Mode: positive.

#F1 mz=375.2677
strong (>30%): 105.0704 [C8H9+] 91.0548 [C7H7+] 119.0861 [C9H11+] 93.0707 [C7H9+] 145.1008 121.1020 [C9H13+] 143.0860 [C11H11+] 133.1014 [C10H13+] 157.1016 [C12H13+] 131.0857 [C10H11+]
ID: Ion formula probably C27H35O+. Confidence 0.74.

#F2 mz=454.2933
strong (>30%): 313.2740 [C19H37O3+]
medium (5-30%): 282.2820 [C18H36NO+] 314.2774 95.0856 [C7H11+] 98.9853 [H4O4P+] 454.2927 [C21H45NO7P+ (precursor)] 81.0721 314.2708 [C18H36NO3+] 83.0879 57.0709 [C4H9+]
ID: [M+H]+ of LPE 16:0, C21H44NO7P (rule-based lipid annotation).

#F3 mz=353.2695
strong (>30%): 81.0707 [C6H9+] 95.0861 [C7H11+] 93.0709 [C7H9+] 103.0763 [C5H11O2+] 67.0552 [C5H7+] 79.0550 [C6H7+] 261.2209 [C18H29O+ loss of C3H8O3] 107.0862 [C8H11+] 109.1023 [C8H13+] 164.8741
ID: Ion formula C21H37O4+; adduct and structure open. Confidence 1.00.

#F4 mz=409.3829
strong (>30%): 95.0854 [C7H11+] 137.1330 [C10H17+] 327.0776 135.1216 109.1012 [C8H13+]
medium (5-30%): 81.0716 136.1262 149.1465 67.0597 74.0971
ID: Ion formula C30H49+; adduct and structure open. Confidence 0.98.

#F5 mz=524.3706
strong (>30%): 184.0731 [C5H15NO4P+] 104.1071 [C5H14NO+] 86.0968 [C5H12N+]
medium (5-30%): 125.0015 [C2H6O4P+] 524.3672 89.0609 298.2601 371.7989
weak (<5%): 500.3148 285.8740
ID: lysophosphatidylcholine; LPC 18:0; C26H54NO7P; [M+H]+.

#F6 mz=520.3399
strong (>30%): 184.0746 [C5H15NO4P+] 104.1076 [C5H14NO+] 86.0971 [C5H12N+] 124.9995 [C2H6O4P+]
medium (5-30%): 520.3445 [C26H51NO7P+ (precursor)] 185.0745 166.0620
weak (<5%): 502.3282 60.0819 98.9844
ID: Fragments are those of a lysophosphatidylcholine. Mass fits LPC 18:2, C26H50NO7P, as [M+H]+.

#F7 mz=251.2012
strong (>30%): 81.0704 [C6H9+] 67.0548 [C5H7+] 95.0861 [C7H11+] 109.1031
medium (5-30%): 93.0704 [C7H9+] 79.0550 [C6H7+] 184.0737 107.0864 [C8H11+] 178.9644 91.0555 [C7H7+]
ID: Ion formula C16H27O2+; adduct and structure open. Class: Fatty Acyls. Confidence 1.00.

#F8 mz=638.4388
strong (>30%): 497.4199 [C30H57O5+] 498.4237
medium (5-30%): 83.0862 [C6H11+] 69.0704 [C5H9+] 95.0867 [C7H11+] 149.1336 [C11H17+] 81.0700 [C6H9+] 241.1806 [C14H25O3+] 228.1987 [C13H26NO2+] 71.0856 [C5H11+]
ID: Ion formula C32H65NO9P+; adduct and structure open. Confidence 0.99.
